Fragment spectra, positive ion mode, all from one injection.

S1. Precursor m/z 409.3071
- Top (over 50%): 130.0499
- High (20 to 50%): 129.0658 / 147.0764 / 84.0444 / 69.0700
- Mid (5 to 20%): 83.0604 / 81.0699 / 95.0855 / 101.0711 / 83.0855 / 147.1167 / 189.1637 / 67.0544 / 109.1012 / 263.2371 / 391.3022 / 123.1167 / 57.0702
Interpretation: Main product ions: 147.0764 C5H11N2O3+, 130.0499 C5H8NO3+, 129.0658 C5H9N2O2+, 84.0444 C4H6NO+, 83.0604 C4H7N2+, 69.0700 C5H9+. C23H40N2O4, seen as [M+H]+: FA 18:2 amide of glutamine. Double-bond position and branching are not determined. Elutes at 6.6 min.

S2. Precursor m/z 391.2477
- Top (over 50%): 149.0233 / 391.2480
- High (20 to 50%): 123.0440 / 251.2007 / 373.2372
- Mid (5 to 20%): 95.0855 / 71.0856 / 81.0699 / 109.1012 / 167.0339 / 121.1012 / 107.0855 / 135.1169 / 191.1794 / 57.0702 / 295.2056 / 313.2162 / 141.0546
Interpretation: Peaks explained: 373.2372 C23H33O4+, 251.2007 C16H27O2+, 149.0233 C8H5O3+, 123.0440 C7H7O2+, 95.0855 C7H11+, 71.0856 C5H11+. The ion is C23H35O5+. Confidence 1.00. Elutes at 6.6 min.

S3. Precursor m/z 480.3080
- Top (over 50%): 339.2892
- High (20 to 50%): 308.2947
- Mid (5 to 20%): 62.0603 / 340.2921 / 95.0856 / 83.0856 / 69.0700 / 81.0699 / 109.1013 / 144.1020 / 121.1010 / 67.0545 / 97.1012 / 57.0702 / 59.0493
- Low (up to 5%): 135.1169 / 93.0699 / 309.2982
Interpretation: Main product ions: 339.2892 C21H39O3+, 308.2947 C20H38NO+, 95.0856 C7H11+, 62.0603 C2H8NO+. lysophosphatidylethanolamine; LPE 18:1; C23H46NO7P; [M+H]+. Elutes at 6.6 min.

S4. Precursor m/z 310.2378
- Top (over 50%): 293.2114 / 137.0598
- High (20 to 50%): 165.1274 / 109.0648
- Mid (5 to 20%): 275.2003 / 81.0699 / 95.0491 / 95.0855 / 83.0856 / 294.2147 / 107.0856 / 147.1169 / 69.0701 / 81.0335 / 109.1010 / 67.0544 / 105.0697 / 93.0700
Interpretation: Fragments: 293.2114 C18H29O3+, 275.2003 C18H27O2+, 165.1274 C11H17O+, 137.0598 C8H9O2+, 109.0648 C7H9O+, 81.0699 C6H9+. The ion is C18H32NO3+. Confidence 0.99. Elutes at 6.7 min.

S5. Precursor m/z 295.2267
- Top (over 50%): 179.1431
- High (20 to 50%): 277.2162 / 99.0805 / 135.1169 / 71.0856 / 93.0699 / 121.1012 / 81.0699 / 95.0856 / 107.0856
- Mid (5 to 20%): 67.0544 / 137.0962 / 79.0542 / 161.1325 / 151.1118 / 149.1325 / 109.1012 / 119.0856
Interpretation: Main product ions: 277.2162 C18H29O2+, 179.1431 C12H19O+, 135.1169 C10H15+, 99.0805 C6H11O+. Likely formula C18H30O3 ([M+H]+, ion C18H31O3+). Confidence 0.92. Elutes at 6.7 min.

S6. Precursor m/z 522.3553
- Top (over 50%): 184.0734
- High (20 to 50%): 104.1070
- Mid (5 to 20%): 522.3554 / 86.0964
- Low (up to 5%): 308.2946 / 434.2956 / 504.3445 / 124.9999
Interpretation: Main product ions: 504.3445 C26H51NO6P+, 308.2946 C20H38NO+, 184.0734 C5H15NO4P+, 124.9999 C2H6O4P+, 104.1070 C5H14NO+, 86.0964 C5H12N+. Fragments are those of a lysophosphatidylcholine. Mass fits LPC 18:1, C26H52NO7P, as [M+H]+. The chain is known only by its carbons and double bonds. Elutes at 6.7 min.

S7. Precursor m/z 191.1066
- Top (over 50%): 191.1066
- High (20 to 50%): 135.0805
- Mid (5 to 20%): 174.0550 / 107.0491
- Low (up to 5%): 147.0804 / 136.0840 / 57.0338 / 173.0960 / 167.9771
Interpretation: Fragments: 147.0804 C10H11O+, 135.0805 C9H11O+, 107.0491 C7H7O+, 57.0338 C3H5O+. The ion is C12H15O2+. Confidence 1.00. Elutes at 6.7 min.

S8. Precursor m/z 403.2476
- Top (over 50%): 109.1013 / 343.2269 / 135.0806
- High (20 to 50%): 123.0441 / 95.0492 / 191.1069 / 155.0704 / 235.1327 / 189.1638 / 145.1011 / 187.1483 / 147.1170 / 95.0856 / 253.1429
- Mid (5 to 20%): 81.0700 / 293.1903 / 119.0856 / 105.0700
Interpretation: Assigned ions: 343.2269 C22H31O3+, 191.1069 C12H15O2+, 135.0806 C9H11O+, 123.0441 C7H7O2+, 109.1013 C8H13+, 95.0492 C6H7O+. Likely formula C24H34O5 ([M+H]+, ion C24H35O5+). Class: Prenol lipids. Confidence 0.85. Elutes at 6.7 min.

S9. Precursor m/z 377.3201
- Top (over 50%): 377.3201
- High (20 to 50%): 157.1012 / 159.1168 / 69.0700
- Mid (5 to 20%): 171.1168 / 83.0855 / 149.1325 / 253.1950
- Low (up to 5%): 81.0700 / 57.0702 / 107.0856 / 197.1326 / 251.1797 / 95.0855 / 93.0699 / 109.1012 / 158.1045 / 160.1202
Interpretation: Assigned ions: 171.1168 C13H15+, 159.1168 C12H15+, 157.1012 C12H13+, 149.1325 C11H17+, 83.0855 C6H11+, 69.0700 C5H9+. The ion is C28H41+. Confidence 0.99. Elutes at 6.7 min.
Chance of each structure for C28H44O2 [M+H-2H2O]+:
- 0.06 CC1=C(C=CC2=CCCC3(C)C2CCC3C(C)C=CC(C)C(C)C)CC(O)CC1O
- 0.05 CC(C)C(C)C=CC(C)C1CCC2C3=C(CCC21C)C1(C)CCC(O)CC1(O)C=C3 (in silico)
- 0.89 other

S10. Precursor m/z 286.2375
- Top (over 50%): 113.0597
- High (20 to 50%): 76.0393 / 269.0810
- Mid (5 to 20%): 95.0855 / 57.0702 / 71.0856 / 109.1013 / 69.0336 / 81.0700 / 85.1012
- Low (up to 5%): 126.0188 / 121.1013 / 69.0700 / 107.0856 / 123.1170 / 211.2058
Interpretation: Fragments: 113.0597 C6H9O2+, 109.1013 C8H13+, 95.0855 C7H11+, 76.0393 C2H6NO2+, 71.0856 C5H11+, 57.0702 C4H9+. Gly-C14:0, CCCCCCCCCCCCCC(=O)NCC(=O)O or a close isomer (C16H31NO3, [M+H]+). Confidence 0.96. Elutes at 6.8 min.
Chance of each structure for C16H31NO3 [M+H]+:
- 0.96 Gly-C14:0, CCCCCCCCCCCCCC(=O)NCC(=O)O
- 0.04 other

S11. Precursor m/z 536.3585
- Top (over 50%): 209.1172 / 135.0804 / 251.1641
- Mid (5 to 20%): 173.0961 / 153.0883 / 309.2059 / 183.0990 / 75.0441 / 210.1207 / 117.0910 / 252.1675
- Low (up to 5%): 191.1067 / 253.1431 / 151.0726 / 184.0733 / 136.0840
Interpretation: Peaks explained: 309.2059 C18H29O4+, 251.1641 C15H23O3+, 209.1172 C12H17O3+, 173.0961 C12H13O+, 135.0804 C9H11O+, 75.0441 C3H7O2+. Likely formula C30H46O7 ([M+NH4]+, ion C30H50NO7+). Confidence 0.97. Elutes at 6.8 min.

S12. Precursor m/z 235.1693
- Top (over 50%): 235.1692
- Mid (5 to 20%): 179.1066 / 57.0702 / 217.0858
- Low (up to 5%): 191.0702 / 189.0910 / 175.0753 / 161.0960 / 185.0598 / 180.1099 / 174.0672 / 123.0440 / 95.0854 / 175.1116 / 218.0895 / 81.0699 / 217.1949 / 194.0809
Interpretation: Assigned ions: 179.1066 C11H15O2+, 57.0702 C4H9+. Likely formula C15H22O2 ([M+H]+, ion C15H23O2+). Confidence 0.96. Elutes at 6.8 min.
Chance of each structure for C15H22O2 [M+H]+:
- 0.38 3,5-Ditert-butyl-4-hydroxybenzaldehyde, CC(C)(C)c1cc(C=O)cc(C(C)(C)C)c1O
- 0.19 3,5-Di-tert-butylsalicylaldehyde, CC(C)(C)c1cc(C=O)c(O)c(C(C)(C)C)c1
- 0.04 3,5-Di-tert-butylbenzoic acid, CC(C)(C)c1cc(C(=O)O)cc(C(C)(C)C)c1
- 0.39 other

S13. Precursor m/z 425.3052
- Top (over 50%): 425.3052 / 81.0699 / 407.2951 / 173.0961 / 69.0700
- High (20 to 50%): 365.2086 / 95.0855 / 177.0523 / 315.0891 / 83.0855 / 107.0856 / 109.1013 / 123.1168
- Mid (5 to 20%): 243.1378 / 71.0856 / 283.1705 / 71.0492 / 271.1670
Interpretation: Fragments: 407.2951 C28H39O2+, 173.0961 C12H13O+, 81.0699 C6H9+, 69.0700 C5H9+. The ion is C28H41O3+. Confidence 0.99. Elutes at 6.8 min.

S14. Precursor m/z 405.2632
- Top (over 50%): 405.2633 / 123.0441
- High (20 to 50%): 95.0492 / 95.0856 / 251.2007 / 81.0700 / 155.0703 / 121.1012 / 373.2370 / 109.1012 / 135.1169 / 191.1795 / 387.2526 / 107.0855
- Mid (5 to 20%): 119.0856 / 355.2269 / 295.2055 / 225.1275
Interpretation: Fragment formulas: 123.0441 C7H7O2+, 95.0492 C6H7O+. Likely formula C24H36O5 ([M+H]+, ion C24H37O5+). Confidence 0.80. Elutes at 6.9 min.

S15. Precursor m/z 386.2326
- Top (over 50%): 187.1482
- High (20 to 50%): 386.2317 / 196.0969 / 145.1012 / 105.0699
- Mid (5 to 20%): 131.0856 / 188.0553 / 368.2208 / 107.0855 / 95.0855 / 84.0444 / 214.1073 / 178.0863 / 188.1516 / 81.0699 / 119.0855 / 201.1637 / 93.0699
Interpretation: Fragments: 196.0969 C10H14NO3+, 187.1482 C14H19+, 145.1012 C11H13+, 131.0856 C10H11+, 107.0855 C8H11+, 105.0699 C8H9+. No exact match. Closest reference: a known compound, CC=CC=CC1C=CC2CC(C)CCC2C1(C)C(=O)c1c(O)[nH]c(C(C)O)c1O ([M+H]+ 400.2482), shifted by -14.0157 (-CH2). Ion C23H32NO4+, neutral C23H31NO4. Likely change: one CH2 fewer (demethylated form or lower homolog). The scaffold is a hypothesis. Elutes at 6.9 min.

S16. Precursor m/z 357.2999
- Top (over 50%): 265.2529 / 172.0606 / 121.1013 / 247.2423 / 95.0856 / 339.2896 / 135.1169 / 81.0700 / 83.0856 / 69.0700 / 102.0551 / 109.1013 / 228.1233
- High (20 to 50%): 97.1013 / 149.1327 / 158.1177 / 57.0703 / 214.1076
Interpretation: Fragments: 265.2529 C18H33O+, 247.2423 C18H31+, 95.0856 C7H11+. Likely formula C21H40O4 ([M+H]+, ion C21H41O4+). Class: Glycerolipids. Confidence 0.99. Elutes at 7.0 min.

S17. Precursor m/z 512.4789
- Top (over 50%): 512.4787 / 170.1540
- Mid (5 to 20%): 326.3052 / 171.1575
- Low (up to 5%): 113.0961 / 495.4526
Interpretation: Main product ions: 326.3052 C20H40NO2+, 170.1540 C10H20NO+, 113.0961 C7H13O+. Best ion formula, uncertain: C30H62N3O3+. Confidence 0.67. Elutes at 7.0 min.

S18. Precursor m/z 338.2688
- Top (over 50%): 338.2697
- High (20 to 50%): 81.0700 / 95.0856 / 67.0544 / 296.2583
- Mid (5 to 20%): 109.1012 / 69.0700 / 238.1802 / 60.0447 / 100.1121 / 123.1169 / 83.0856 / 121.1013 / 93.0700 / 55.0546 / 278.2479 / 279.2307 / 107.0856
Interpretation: Peaks explained: 296.2583 C18H34NO2+, 95.0856 C7H11+, 81.0700 C6H9+, 67.0544 C5H7+. The ion is C20H36NO3+. Confidence 1.00. Elutes at 7.0 min.

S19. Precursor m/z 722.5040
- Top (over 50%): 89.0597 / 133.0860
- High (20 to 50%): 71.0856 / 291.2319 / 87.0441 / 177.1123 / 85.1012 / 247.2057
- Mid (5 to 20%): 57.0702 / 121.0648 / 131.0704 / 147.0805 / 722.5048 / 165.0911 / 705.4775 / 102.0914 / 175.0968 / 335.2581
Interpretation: Main product ions: 133.0860 C6H13O3+, 89.0597 C4H9O2+, 71.0856 C5H11+. The ion is C37H72NO12+. Confidence 0.98. Elutes at 7.0 min.

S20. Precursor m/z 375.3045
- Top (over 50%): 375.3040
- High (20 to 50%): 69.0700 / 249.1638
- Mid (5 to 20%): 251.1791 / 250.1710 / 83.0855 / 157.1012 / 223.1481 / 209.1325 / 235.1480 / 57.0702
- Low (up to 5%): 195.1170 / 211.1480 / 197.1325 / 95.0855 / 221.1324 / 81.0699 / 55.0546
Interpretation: Fragments: 251.1791 C19H23+, 249.1638 C19H21+, 223.1481 C17H19+, 157.1012 C12H13+, 83.0855 C6H11+, 69.0700 C5H9+. The ion is C28H39+. Confidence 1.00. Elutes at 7.0 min.

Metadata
Sample origin: Alternaria
Instrument: Q Exactive
Run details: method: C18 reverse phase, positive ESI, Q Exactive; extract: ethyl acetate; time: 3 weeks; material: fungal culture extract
Data set: Chemical and Genetic Fungal Diversity
Accession: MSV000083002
